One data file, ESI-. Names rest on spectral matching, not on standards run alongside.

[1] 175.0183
peak_mz 45.9935 | i 6; peak_mz 59.0138 | i 3; peak_mz 71.0139 | i 3; peak_mz 79.9574 | i 100; peak_mz 81.0458 | i 11 | assignment C4H5N2-
peak_mz 85.0294 | i 5 | assignment C4H5O2-; peak_mz 87.0088 | i 3; peak_mz 99.9257 | i 2; peak_mz 113.0244 | i 4; peak_mz 115.0038 | i 4
peak_mz 115.9207 | i 4; peak_mz 116.9287 | i 3; peak_mz 127.0039 | i 9; peak_mz 156.9443 | i 4; peak_mz 175.0183 | i 91 | assignment C5H7N2O3S- precursor
ID: C5H7N2O3S-; most likely C5H8N2O3S as [M-H]-. No structure assigned. It comes off at 111 s. Energy setting: 77.
Candidates for C5H8N2O3S [M-H]-, with the chance of each: 14% Cc1nccn1CS(=O)(=O)O (in silico); 3% Cn1ccnc1CS(=O)(=O)O (in silico); 83% something else

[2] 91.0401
peak_mz 43.0189 | i 2; peak_mz 44.9982 | i 26 | assignment CHO2-; peak_mz 58.0060 | i 14; peak_mz 59.0139 | i 100 | assignment C2H3O2-; peak_mz 71.0139 | i 11
peak_mz 72.9932 | i 9; peak_mz 89.0244 | i 27; peak_mz 91.0401 | i 25 | assignment C3H7O3- precursor
ID: The ion is C3H7O3-. It comes off at 126 s. Energy setting: 77.

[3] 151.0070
peak_mz 59.0139 | i 16 | assignment C2H3O2-; peak_mz 60.9751 | i 9 | assignment CHOS-; peak_mz 76.9701 | i 23 | assignment CHO2S-; peak_mz 78.9859 | i 4; peak_mz 94.9806 | i 3
peak_mz 132.9964 | i 100 | assignment C4H5O3S-; peak_mz 151.0074 | i 4 | assignment C4H7O4S- precursor
ID: The ion is C4H7O4S-. It comes off at 126 s. Energy setting: 77.

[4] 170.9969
peak_mz 59.0139 | i 4 | assignment C2H3O2-; peak_mz 79.9574 | i 10; peak_mz 96.9601 | i 59 | assignment HO4S-; peak_mz 170.9969 | i 100 | assignment C3H7O6S- precursor
ID: The ion is C3H7O6S-. It comes off at 138 s. Energy setting: 77.

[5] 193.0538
peak_mz 59.0139 | i 6 | assignment C2H3O2-; peak_mz 60.9751 | i 12 | assignment CHOS-; peak_mz 76.9701 | i 22 | assignment CHO2S-; peak_mz 94.9806 | i 10 | assignment CH3O3S-; peak_mz 117.0366 | i 2
peak_mz 119.0171 | i 2; peak_mz 119.0406 | i 3; peak_mz 132.9964 | i 100 | assignment C4H5O3S-; peak_mz 151.0069 | i 5 | assignment C4H7O4S-; peak_mz 163.0274 | i 3
peak_mz 175.0431 | i 3; peak_mz 193.0538 | i 9 | assignment C7H13O4S- precursor
ID: Formula only (level 4): C7H14O4S, [M-H]-. It comes off at 123 s. Energy setting: 77.

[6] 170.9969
peak_mz 59.0139 | i 5 | assignment C2H3O2-; peak_mz 79.9574 | i 17; peak_mz 91.0402 | i 2; peak_mz 96.9602 | i 77 | assignment HO4S-; peak_mz 170.9970 | i 100 | assignment C3H7O6S- precursor
ID: The ion is C3H7O6S-. Likely class: Organic sulfuric acids and derivatives. It comes off at 101 s. Energy setting: 77.

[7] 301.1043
peak_mz 59.0139 | i 100 | assignment C2H3O2-; peak_mz 60.9752 | i 5; peak_mz 76.9700 | i 11; peak_mz 94.9807 | i 4; peak_mz 118.9807 | i 3
peak_mz 125.0359 | i 5 | assignment C5H5N2O2-; peak_mz 151.0517 | i 3; peak_mz 154.9478 | i 4; peak_mz 172.9908 | i 3; peak_mz 175.0071 | i 3
peak_mz 214.9138 | i 8; peak_mz 218.9763 | i 5; peak_mz 218.9968 | i 50; peak_mz 232.9243 | i 11; peak_mz 241.0831 | i 62 | assignment C10H13N2O5-
peak_mz 254.9067 | i 6
ID: The ion is C12H17N2O7-. Likely class: Pyrimidine nucleosides. It comes off at 119 s. Energy setting: 77.

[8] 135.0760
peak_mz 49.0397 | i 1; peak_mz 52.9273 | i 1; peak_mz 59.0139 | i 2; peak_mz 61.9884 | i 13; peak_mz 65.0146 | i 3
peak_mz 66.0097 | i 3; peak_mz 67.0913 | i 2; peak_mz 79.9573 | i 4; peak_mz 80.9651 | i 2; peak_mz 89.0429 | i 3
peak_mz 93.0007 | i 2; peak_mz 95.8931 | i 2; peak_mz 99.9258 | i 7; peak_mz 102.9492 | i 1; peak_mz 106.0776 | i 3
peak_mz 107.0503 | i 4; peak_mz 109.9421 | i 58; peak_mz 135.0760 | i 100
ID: No annotation. It comes off at 102 s. Energy setting: 77.

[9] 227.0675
peak_mz 59.0139 | i 4; peak_mz 61.9884 | i 3; peak_mz 65.9985 | i 4; peak_mz 66.0349 | i 16 | assignment C4H4N-; peak_mz 67.0189 | i 3
peak_mz 79.9577 | i 3; peak_mz 94.0299 | i 82 | assignment C5H4NO-; peak_mz 108.0455 | i 2; peak_mz 111.0203 | i 3 | assignment C4H3N2O2-; peak_mz 112.0407 | i 4 | assignment C5H6NO2-
peak_mz 134.9932 | i 9; peak_mz 134.9998 | i 4; peak_mz 136.0405 | i 14 | assignment C7H6NO2-; peak_mz 139.1129 | i 2; peak_mz 154.9475 | i 8
peak_mz 183.1391 | i 18; peak_mz 184.0616 | i 100 | assignment C8H10NO4-; peak_mz 227.0680 | i 16 | assignment C9H11N2O5- precursor
ID: Level 3: C9H12N2O5 | [M-H]- | deoxyuridine or isomer | O=c1ccn(C2CC(O)C(CO)O2)c(=O)[nH]1. It comes off at 132 s. Energy setting: 77.

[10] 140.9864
peak_mz 59.0139 | i 100 | assignment C2H3O2-; peak_mz 79.9574 | i 11; peak_mz 94.9809 | i 4 | assignment CH3O3S-; peak_mz 122.9759 | i 18 | assignment C2H3O4S-; peak_mz 140.9865 | i 12 | assignment C2H5O5S- precursor
ID: The ion is C2H5O5S-. Likely class: Organic sulfonic acids and derivatives. It comes off at 99 s. Energy setting: 77.

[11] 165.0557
peak_mz 61.9885 | i 8; peak_mz 62.9643 | i 2; peak_mz 65.9987 | i 2; peak_mz 72.9932 | i 32 | assignment C2HO3-; peak_mz 80.9748 | i 10
peak_mz 93.0347 | i 5 | assignment C6H5O-; peak_mz 101.0397 | i 4 | assignment C8H5-; peak_mz 108.0456 | i 13; peak_mz 119.0503 | i 32 | assignment C8H7O-; peak_mz 121.0297 | i 15 | assignment C7H5O2-
peak_mz 135.0271 | i 4; peak_mz 136.0170 | i 2; peak_mz 138.0563 | i 17; peak_mz 146.9753 | i 2; peak_mz 147.0453 | i 100 | assignment C9H7O2-
peak_mz 149.0097 | i 3; peak_mz 163.0515 | i 7; peak_mz 165.0559 | i 44
ID: The ion is C9H9O3-. It comes off at 142 s. Energy setting: 77.

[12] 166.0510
peak_mz 65.0033 | i 2 | assignment C4HO-; peak_mz 79.0190 | i 5 | assignment C5H3O-; peak_mz 92.0506 | i 3 | assignment C6H6N-; peak_mz 108.0455 | i 75 | assignment C6H6NO-; peak_mz 120.0455 | i 3 | assignment C7H6NO-
peak_mz 136.0406 | i 11 | assignment C7H6NO2-; peak_mz 138.0561 | i 100 | assignment C7H8NO2-; peak_mz 166.0509 | i 78 | assignment C8H8NO3- precursor
ID: C8H9NO3, seen as [M-H]-. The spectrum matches Pyridoxal, Cc1ncc(CO)c(C=O)c1O (MSI level 2). It comes off at 108 s. Energy setting: 77.

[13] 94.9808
peak_mz 67.0302 | i 1; peak_mz 76.9701 | i 15 | assignment CHO2S-; peak_mz 79.9574 | i 33; peak_mz 94.9809 | i 100 | assignment CH3O3S- precursor
ID: CH3O3S-; most likely CH4O3S as [M-H]-. No structure assigned. It comes off at 147 s. Energy setting: 77.
Candidates for CH4O3S [M-H]-, with the chance of each: 25% Methanesulfonic acid, CS(=O)(=O)O; 3% O=[SH](O)=CO; 72% something else

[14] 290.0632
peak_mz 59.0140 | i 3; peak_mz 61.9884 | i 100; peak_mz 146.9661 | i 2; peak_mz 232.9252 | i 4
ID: Formula only (level 4): ion C9H12N3O8-; adduct uncertain. It comes off at 140 s. Energy setting: 77.

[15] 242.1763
peak_mz 59.0139 | i 2; peak_mz 181.1598 | i 25 | assignment C12H21O-; peak_mz 198.1864 | i 2; peak_mz 224.1656 | i 9 | assignment C13H22NO2-; peak_mz 225.1497 | i 54 | assignment C13H21O3-
peak_mz 242.1762 | i 100 | assignment C13H24NO3- precursor
ID: C13H24NO3-; most likely C13H25NO3 as [M-H]-. No structure assigned. It comes off at 119 s. Energy setting: 77.
Candidates for C13H25NO3 [M-H]-, with the chance of each: 17% 13-amino-13-oxotridecanoic acid, NC(=O)CCCCCCCCCCCC(=O)O (in silico); 83% something else

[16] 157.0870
peak_mz 41.0033 | i 3; peak_mz 41.9985 | i 3; peak_mz 55.0190 | i 2; peak_mz 57.0346 | i 11 | assignment C3H5O-; peak_mz 59.0139 | i 77 | assignment C2H3O2-
peak_mz 71.0503 | i 11 | assignment C4H7O-; peak_mz 73.0295 | i 3 | assignment C3H5O2-; peak_mz 81.0346 | i 6 | assignment C5H5O-; peak_mz 83.0503 | i 3 | assignment C5H7O-; peak_mz 85.0659 | i 7 | assignment C5H9O-
peak_mz 87.0451 | i 12 | assignment C4H7O2-; peak_mz 97.0659 | i 5 | assignment C6H9O-; peak_mz 111.0089 | i 5; peak_mz 111.0815 | i 6 | assignment C7H11O-; peak_mz 112.9978 | i 8
peak_mz 113.0973 | i 72 | assignment C7H13O-; peak_mz 139.0765 | i 16 | assignment C8H11O2-; peak_mz 157.0870 | i 100 | assignment C8H13O3- precursor
ID: The ion is C8H13O3-. It comes off at 121 s. Energy setting: 77.

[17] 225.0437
peak_mz 60.9751 | i 15 | assignment CHOS-; peak_mz 76.9701 | i 8 | assignment CHO2S-; peak_mz 132.9963 | i 100 | assignment C4H5O3S-; peak_mz 207.0331 | i 6 | assignment C7H11O5S-; peak_mz 225.0436 | i 8 | assignment C7H13O6S- precursor
ID: C7H13O6S-; most likely C7H14O6S as [M-H]-. No structure assigned. It comes off at 127 s. Energy setting: 77.

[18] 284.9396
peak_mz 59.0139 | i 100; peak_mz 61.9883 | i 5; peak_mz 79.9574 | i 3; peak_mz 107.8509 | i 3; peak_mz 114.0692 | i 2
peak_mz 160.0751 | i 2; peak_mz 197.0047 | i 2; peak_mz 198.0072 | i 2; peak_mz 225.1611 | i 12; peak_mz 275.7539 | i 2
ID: Unknown. It comes off at 104 s. Energy setting: 77.

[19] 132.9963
peak_mz 59.9673 | i 1; peak_mz 60.9751 | i 20 | assignment CHOS-; peak_mz 71.0139 | i 1 | assignment C3H3O2-; peak_mz 74.9909 | i 1; peak_mz 75.9623 | i 1
peak_mz 76.9700 | i 4 | assignment CHO2S-; peak_mz 78.9856 | i 1 | assignment CH3O2S-; peak_mz 102.9857 | i 1 | assignment C3H3O2S-; peak_mz 132.9963 | i 100 | assignment C4H5O3S- precursor
ID: Best ion formula, uncertain: C4H5O3S-. It comes off at 128 s. Energy setting: 77.

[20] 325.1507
peak_mz 59.0139 | i 100 | assignment C2H3O2-; peak_mz 61.9884 | i 13; peak_mz 79.9575 | i 10; peak_mz 89.0245 | i 4; peak_mz 91.0401 | i 8 | assignment C3H7O3-
peak_mz 99.0452 | i 46 | assignment C5H7O2-; peak_mz 119.0504 | i 2; peak_mz 183.0122 | i 4
ID: The ion is best explained as C13H25O9-. It comes off at 142 s. Energy setting: 77.

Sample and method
Organism: Mus musculus
MS platform: Thermo orbitrap exploris 240
Genotype: MBC knockout
Material: differentiated brown adipocytes
Treatment: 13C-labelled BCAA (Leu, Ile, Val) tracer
Time: 6 h
This injection: Cell; chromatography: HILIC; ACQUITY UPLC BEH Amide (100 × 2.1mm, 1.7um)
Study: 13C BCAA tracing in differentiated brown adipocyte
